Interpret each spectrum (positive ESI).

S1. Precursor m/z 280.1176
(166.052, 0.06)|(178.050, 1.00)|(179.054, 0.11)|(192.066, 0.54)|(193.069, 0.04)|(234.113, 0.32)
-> Likely formula C14H17NO5 ([M+H]+, ion C14H18NO5+). Class: Carboxylic acids and derivatives. Confidence 1.00. RT 3.6 min.
Peaks:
- 234.113 C13H16NO3+ (loss of CH2O2)
- 192.066 C10H10NO3+ (loss of C4H8O2)
- 178.050 C9H8NO3+
- 166.052 C8H8NO3+
Candidates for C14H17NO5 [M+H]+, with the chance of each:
- CC(C)CC(C(=O)O)N1Cc2c(O)cc(O)cc2C1=O (in silico) 0.22
- not listed 0.78

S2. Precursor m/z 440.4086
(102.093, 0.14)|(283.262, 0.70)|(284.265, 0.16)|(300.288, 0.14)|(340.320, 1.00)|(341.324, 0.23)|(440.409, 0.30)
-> Likely formula C27H53NO3 ([M+H]+, ion C27H54NO3+). Class: Fatty Acyls. Confidence 0.97. RT 6.7 min.
Peaks:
- 440.409 precursor
- 340.320 C21H42NO2+
- 283.262 C18H35O2+
- 102.093 C5H12NO+
Candidates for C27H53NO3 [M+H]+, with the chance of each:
- CCCCCCCCCCCCCCCC(=O)OCCN1C(C)(C)CC(O)CC1(C)C (in silico) 0.21
- not listed 0.79

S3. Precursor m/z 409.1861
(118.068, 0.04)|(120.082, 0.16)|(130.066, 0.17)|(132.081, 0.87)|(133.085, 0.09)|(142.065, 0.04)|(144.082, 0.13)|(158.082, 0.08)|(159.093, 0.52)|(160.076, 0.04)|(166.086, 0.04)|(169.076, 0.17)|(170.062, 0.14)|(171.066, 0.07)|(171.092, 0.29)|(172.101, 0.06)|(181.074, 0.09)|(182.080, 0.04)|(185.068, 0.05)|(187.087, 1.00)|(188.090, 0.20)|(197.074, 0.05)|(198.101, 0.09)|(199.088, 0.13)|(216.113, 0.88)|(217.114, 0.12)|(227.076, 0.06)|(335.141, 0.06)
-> Composition C22H25N4O4+; not identified further. Class: Carboxylic acids and derivatives. Confidence 0.99. RT 3.4 min.
Peaks:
- 335.141 C20H19N2O3+ (loss of C2H6N2O)
- 216.113 C12H14N3O+
- 199.088 C12H11N2O+
- 187.087 C11H11N2O+
- 185.068 C6H9N4O3+
- 171.092 C11H11N2+
- 171.066 C8H11O4+
- 169.076 C11H9N2+
- 166.086 C9H12NO2+
- 160.076 C10H10NO+
- 159.093 C10H11N2+
- 158.082 C7H12NO3+
- 144.082 C10H10N+
- 142.065 C10H8N+
- 132.081 C9H10N+
- 130.066 C9H8N+
- 120.082 C8H10N+

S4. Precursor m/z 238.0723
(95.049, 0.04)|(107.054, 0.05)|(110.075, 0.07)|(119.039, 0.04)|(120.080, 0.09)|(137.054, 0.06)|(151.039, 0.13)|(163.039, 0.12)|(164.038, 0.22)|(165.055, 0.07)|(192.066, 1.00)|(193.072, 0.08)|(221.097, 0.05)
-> Likely formula C11H11NO5 ([M+H]+, ion C11H12NO5+). Class: Carboxylic acids and derivatives. Confidence 0.93. RT 2.3 min.
Peaks:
- 192.066 C10H10NO3+ (loss of CH2O2)
- 165.055 C9H9O3+ (loss of C2H3NO2)
- 163.039 C9H7O3+ (loss of C2H5NO2)
- 151.039 C8H7O3+ (loss of C3H5NO2)
- 120.080 C8H10N+
- 95.049 C6H7O+
Candidates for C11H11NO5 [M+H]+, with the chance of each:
- CC(C(=O)O)N1Cc2c(O)cc(O)cc2C1=O (in silico) 0.19
- not listed 0.81

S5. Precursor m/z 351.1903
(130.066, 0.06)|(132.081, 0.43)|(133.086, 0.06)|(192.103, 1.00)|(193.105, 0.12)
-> Likely formula C18H26N2O5 ([M+H]+, ion C18H27N2O5+). Class: Carboxylic acids and derivatives. Confidence 0.92. RT 3.5 min.
Peaks:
- 192.103 C11H14NO2+
- 132.081 C9H10N+
- 130.066 C9H8N+
Candidates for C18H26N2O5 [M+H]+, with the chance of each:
- CC(C)CC(NC(=O)C(Cc1ccccc1)NCCC(=O)O)C(=O)O 0.37
- not listed 0.63

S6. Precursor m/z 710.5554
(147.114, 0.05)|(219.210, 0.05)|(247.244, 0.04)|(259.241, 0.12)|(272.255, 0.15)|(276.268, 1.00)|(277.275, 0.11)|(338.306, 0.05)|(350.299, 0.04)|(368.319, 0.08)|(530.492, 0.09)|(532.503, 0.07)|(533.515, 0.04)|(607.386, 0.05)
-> Composition C41H76NO8+; not identified further. Class: Sphingolipids. Confidence 0.99. RT 8.8 min.
Peaks:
- 368.319 C22H42NO3+
- 338.306 C21H40NO2+
- 276.268 C19H34N+
- 247.244 C18H31+
- 219.210 C16H27+

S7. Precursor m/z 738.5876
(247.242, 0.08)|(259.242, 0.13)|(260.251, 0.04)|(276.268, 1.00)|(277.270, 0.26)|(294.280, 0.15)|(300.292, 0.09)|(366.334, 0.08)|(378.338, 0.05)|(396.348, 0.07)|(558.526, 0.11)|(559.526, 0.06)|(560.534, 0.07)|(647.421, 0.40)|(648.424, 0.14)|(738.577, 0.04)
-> Composition C43H80NO8+; not identified further. Class: Sphingolipids. Confidence 0.98. RT 9.3 min.
Peaks:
- 559.526 C41H67+
- 558.526 C37H68NO2+
- 396.348 C24H46NO3+
- 378.338 C24H44NO2+
- 300.292 C18H38NO2+
- 294.280 C19H36NO+
- 276.268 C19H34N+
- 259.242 C19H31+
- 247.242 C18H31+

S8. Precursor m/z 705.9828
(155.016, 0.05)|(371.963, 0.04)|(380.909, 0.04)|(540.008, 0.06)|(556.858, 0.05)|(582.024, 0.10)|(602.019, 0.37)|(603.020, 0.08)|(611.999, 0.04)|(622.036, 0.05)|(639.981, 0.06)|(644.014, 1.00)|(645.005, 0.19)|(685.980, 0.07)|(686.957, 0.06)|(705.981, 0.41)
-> Formula only (level 4): C19H22FNO20S2, [M+K]+. RT 13.9 min.
Peaks:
- 705.981 precursor
- 685.980 C19H21KNO20S2+ (loss of HF)
- 645.005 C18H21FKNO19S+•
- 644.014 C19H22FKO19S+•
- 622.036 C18H21FNO20S+ (loss of CHKS)
- 155.016 C7H7O2S+

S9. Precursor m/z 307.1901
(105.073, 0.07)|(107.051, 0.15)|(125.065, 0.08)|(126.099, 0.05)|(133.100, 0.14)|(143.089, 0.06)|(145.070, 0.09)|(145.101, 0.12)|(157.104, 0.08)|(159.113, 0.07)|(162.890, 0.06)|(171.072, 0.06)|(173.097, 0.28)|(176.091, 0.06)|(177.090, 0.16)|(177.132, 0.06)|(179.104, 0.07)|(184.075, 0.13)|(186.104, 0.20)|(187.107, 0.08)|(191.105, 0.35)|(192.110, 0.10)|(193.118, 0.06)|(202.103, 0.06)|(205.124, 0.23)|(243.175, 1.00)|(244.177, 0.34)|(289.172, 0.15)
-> Composition C18H27O4+; not identified further. Confidence 0.91. RT 6.0 min.
Peaks:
- 243.175 C17H23O+ (loss of CH2O2 + H2O)
- 205.124 C13H17O2+
- 186.104 C13H14O+•
- 173.097 C12H13O+
- 145.101 C11H13+

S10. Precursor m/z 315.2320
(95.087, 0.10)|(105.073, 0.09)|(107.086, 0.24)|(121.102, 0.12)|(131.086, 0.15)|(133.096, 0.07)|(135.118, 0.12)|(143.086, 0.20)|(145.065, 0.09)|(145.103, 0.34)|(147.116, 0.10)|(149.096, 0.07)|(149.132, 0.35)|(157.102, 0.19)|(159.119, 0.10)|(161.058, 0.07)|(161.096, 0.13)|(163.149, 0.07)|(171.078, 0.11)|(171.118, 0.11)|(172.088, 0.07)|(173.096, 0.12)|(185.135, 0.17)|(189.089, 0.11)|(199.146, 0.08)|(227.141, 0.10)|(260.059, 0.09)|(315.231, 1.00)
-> Composition C21H31O2+; not identified further. Confidence 1.00. RT 7.3 min.
Peaks:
- 315.231 precursor
- 173.096 C12H13O+
- 172.088 C12H12O+•
- 171.118 C13H15+
- 163.149 C12H19+
- 161.096 C11H13O+
- 157.102 C12H13+
- 149.132 C11H17+
- 149.096 C10H13O+
- 147.116 C11H15+
- 145.103 C11H13+
- 145.065 C10H9O+
- 143.086 C11H11+
- 135.118 C10H15+
- 131.086 C10H11+
- 121.102 C9H13+
- 107.086 C8H11+

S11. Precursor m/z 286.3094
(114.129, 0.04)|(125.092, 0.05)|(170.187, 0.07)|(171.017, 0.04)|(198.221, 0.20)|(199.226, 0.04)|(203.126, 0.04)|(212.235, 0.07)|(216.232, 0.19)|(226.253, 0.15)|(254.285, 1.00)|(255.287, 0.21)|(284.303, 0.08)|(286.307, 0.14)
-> Composition C18H40NO+; not identified further. Confidence 0.98. RT 9.1 min.
Peaks:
- 254.285 C17H36N+ (loss of CH4O)
- 226.253 C15H32N+ (loss of C3H8O)
- 216.232 C13H30NO+ (loss of C5H10)
- 114.129 C7H16N+

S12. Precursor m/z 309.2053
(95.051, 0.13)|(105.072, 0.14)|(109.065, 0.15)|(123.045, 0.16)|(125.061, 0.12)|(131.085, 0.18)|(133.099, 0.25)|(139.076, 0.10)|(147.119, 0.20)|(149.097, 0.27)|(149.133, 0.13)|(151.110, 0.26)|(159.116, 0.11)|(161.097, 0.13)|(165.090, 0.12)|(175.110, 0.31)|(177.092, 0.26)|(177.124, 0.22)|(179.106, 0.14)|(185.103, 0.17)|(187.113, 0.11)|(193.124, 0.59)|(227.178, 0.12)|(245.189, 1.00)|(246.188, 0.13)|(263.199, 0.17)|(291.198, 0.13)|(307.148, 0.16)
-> Composition C18H29O4+; not identified further. Confidence 0.96. RT 5.6 min.
Peaks:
- 291.198 C18H27O3+ (loss of H2O)
- 245.189 C17H25O+ (loss of CH2O2 + H2O)
- 193.124 C12H17O2+
- 179.106 C11H15O2+
- 177.092 C11H13O2+
- 165.090 C10H13O2+
- 161.097 C11H13O+
- 149.133 C11H17+
- 149.097 C10H13O+
- 139.076 C8H11O2+
- 131.085 C10H11+
- 123.045 C7H7O2+
- 109.065 C7H9O+

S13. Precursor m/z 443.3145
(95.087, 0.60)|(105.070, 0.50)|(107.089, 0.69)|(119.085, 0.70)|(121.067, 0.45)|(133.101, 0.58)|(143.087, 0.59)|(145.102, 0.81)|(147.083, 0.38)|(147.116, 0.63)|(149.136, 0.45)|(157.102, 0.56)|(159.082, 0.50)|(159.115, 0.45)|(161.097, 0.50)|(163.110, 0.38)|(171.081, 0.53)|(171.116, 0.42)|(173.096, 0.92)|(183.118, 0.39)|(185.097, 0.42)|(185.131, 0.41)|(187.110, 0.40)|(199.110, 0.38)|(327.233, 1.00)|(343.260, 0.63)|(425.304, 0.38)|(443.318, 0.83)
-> Composition C28H43O4+; not identified further. Confidence 1.00. RT 7.7 min.
Peaks:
- 443.318 precursor
- 327.233 C22H31O2+
- 185.097 C13H13O+
- 183.118 C14H15+
- 173.096 C12H13O+
- 171.116 C13H15+
- 171.081 C12H11O+
- 161.097 C11H13O+
- 159.082 C11H11O+
- 157.102 C12H13+
- 145.102 C11H13+
- 133.101 C10H13+
- 119.085 C9H11+
- 105.070 C8H9+

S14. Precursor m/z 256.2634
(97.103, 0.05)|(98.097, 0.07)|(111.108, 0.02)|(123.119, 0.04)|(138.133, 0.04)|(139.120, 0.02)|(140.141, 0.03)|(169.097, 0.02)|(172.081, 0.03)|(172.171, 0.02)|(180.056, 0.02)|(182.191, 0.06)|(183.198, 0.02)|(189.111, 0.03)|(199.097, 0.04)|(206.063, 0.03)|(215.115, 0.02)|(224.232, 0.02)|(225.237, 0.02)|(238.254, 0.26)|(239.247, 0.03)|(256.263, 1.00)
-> Composition C16H34NO+; not identified further. Confidence 0.95. RT 8.0 min.
Peaks:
- 256.263 precursor
- 238.254 C16H32N+ (loss of H2O)
- 182.191 C12H24N+ (loss of C4H10O)
- 172.171 C10H22NO+ (loss of C6H12)
- 98.097 C6H12N+

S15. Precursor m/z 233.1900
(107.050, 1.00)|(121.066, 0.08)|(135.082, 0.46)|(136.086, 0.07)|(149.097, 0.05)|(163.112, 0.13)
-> Composition C16H25O+; not identified further. Confidence 1.00. RT 6.3 min.
Peaks:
- 163.112 C11H15O+ (loss of C5H10)
- 149.097 C10H13O+ (loss of C6H12)
- 135.082 C9H11O+ (loss of C7H14)
- 121.066 C8H9O+
- 107.050 C7H7O+

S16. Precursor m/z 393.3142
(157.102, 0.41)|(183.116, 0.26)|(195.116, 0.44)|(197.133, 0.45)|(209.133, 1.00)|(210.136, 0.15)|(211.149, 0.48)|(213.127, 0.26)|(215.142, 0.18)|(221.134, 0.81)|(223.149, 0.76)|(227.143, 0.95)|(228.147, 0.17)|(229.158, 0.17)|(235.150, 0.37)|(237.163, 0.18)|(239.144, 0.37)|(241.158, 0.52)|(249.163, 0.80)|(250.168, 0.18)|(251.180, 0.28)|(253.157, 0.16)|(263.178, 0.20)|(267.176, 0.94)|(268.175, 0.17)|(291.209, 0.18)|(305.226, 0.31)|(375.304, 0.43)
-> Ion formula probably C28H41O+. Confidence 0.80. RT 7.6 min.
Peaks:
- 375.304 C28H39+ (loss of H2O)
- 305.226 C23H29+ (loss of C5H12O)
- 267.176 C19H23O+
- 251.180 C19H23+
- 249.163 C19H21+
- 241.158 C17H21O+
- 239.144 C17H19O+
- 237.163 C18H21+
- 235.150 C18H19+
- 229.158 C16H21O+
- 227.143 C16H19O+
- 223.149 C17H19+
- 221.134 C17H17+
- 213.127 C15H17O+
- 211.149 C16H19+
- 209.133 C16H17+
- 197.133 C15H17+
- 183.116 C14H15+
- 157.102 C12H13+

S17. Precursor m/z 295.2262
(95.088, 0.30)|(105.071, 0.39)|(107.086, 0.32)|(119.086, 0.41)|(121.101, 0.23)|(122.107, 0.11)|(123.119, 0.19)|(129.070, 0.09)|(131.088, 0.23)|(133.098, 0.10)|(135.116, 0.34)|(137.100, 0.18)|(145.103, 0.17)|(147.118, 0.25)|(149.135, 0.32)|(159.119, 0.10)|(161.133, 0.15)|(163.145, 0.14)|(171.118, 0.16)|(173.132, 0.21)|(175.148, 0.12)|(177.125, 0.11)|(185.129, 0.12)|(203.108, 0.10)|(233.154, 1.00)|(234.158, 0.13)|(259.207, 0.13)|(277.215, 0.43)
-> Composition C18H31O3+; not identified further. Confidence 0.99. RT 6.1 min.
Peaks:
- 259.207 C18H27O+ (loss of 2 H2O)
- 233.154 C15H21O2+ (loss of C3H10O)
- 175.148 C13H19+
- 161.133 C12H17+
- 147.118 C11H15+
- 145.103 C11H13+
- 129.070 C10H9+
- 121.101 C9H13+
- 119.086 C9H11+
- 107.086 C8H11+
- 105.071 C8H9+

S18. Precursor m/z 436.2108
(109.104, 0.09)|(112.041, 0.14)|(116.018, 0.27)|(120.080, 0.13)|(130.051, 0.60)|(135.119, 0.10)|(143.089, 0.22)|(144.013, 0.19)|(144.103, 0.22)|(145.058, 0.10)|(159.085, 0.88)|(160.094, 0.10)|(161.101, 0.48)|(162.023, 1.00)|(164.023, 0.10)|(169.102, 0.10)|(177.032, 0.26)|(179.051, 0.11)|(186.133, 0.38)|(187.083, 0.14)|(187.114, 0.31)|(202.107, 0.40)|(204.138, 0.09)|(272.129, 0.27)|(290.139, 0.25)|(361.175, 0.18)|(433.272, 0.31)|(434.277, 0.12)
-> Likely formula C18H33N3O7S ([M+H]+, ion C18H34N3O7S+). Class: Carboxylic acids and derivatives. Confidence 0.96. RT 3.4 min.
Peaks:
- 290.139 C16H20NO4+
- 204.138 C13H18NO+
- 202.107 C9H16NO4+
- 186.133 C10H20NS+
- 179.051 C13H7O+
- 169.102 C13H13+
- 162.023 C5H8NO3S+
- 161.101 C8H17OS+
- 159.085 C8H15OS+
- 144.103 C7H14NO2+
- 144.013 C5H6NO2S+
- 143.089 C8H15S+
- 120.080 C8H10N+
- 116.018 C4H6NOS+

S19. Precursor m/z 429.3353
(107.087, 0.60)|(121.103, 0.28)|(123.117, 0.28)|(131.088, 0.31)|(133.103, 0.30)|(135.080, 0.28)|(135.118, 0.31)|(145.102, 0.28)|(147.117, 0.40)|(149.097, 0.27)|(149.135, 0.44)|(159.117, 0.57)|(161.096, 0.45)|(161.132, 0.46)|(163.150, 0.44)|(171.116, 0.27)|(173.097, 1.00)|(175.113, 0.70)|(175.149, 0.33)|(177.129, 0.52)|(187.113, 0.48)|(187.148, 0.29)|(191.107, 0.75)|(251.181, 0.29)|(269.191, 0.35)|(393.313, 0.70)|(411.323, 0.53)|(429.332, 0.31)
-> Likely formula C28H44O3 ([M+H]+, ion C28H45O3+). Class: Steroids and steroid derivatives. Confidence 0.76. RT 8.1 min.
Peaks:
- 269.191 C19H25O+
- 191.107 C12H15O2+
- 187.148 C14H19+
- 187.113 C13H15O+
- 177.129 C12H17O+
- 175.149 C13H19+
- 175.113 C12H15O+
- 173.097 C12H13O+
- 163.150 C12H19+
- 161.132 C12H17+
- 161.096 C11H13O+
- 159.117 C12H15+
- 149.097 C10H13O+
- 147.117 C11H15+
- 145.102 C11H13+
- 135.118 C10H15+
- 135.080 C9H11O+
- 123.117 C9H15+
Candidates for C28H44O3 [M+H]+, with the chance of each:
- Ergosterol peroxide, CC(C)C(C)C=CC(C)C1CCC2C1(C)CCC1C23C=CC2(CC(O)CCC12C)OO3 0.30
- CC(C)CC=CC(C)C1CCC2C1(C)CCC1C23C=CC2(CC(C)(O)CCC12C)OO3 0.09
- CC(C)C(C)C=CC(C)C1CCC2(C)C1CCC1C3(C)CCC(O)CC34C=CC12OO4 0.04
- not listed 0.57

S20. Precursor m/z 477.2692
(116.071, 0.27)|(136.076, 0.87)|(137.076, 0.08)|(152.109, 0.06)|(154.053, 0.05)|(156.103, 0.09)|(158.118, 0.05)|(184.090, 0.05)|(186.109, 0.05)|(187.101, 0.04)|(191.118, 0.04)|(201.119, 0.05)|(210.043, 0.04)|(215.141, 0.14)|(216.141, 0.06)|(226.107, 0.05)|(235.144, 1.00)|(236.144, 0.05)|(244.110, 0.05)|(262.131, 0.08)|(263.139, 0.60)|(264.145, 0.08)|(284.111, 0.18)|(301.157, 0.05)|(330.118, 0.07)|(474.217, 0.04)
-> Likely formula C24H36N4O6 ([M+H]+, ion C24H37N4O6+). Class: Carboxylic acids and derivatives. Confidence 0.95. RT 2.9 min.
Peaks:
- 301.157 C17H21N2O3+
- 264.145 C11H22NO6+
- 263.139 C14H19N2O3+
- 236.144 C17H18N+
- 235.144 C13H19N2O2+
- 215.141 C10H19N2O3+
- 191.118 C11H15N2O+
- 158.118 C8H16NO2+
- 156.103 C8H14NO2+
- 136.076 C8H10NO+
- 116.071 C5H10NO2+
Candidates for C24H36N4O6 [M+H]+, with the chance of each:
- CC(C)C(NC(=O)C(N)Cc1ccc(O)cc1)C(=O)NC(C(=O)N1CCCC1C(=O)O)C(C)C (in silico) 0.19
- not listed 0.81

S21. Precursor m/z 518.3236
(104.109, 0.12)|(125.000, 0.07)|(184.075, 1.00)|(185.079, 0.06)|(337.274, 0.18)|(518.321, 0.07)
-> LPC 18:3, C26H48NO7P, [M+H]+; lysophosphatidylcholine by its class-specific fragments. RT 5.6 min.
Peaks:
- 518.321 precursor
- 337.274 C21H37O3+
- 184.075 C5H15NO4P+
- 125.000 C2H6O4P+

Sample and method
Organism or sample type: Trachymyrmex septentrionalis fungus garden
Instrument: maXis
Study design: Fungus garden of the leafcutter-like ant Trachymyrmex septentrionalis was deconstructed into fungus garden samples, corn flour substrate, ant trash and ants. Extracts were profiled by LC-MS/MS to map the chemistry of each component.
Extract: dichloromethane:methanol 2:1
Method: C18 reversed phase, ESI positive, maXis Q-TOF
Material: fungus garden
Study: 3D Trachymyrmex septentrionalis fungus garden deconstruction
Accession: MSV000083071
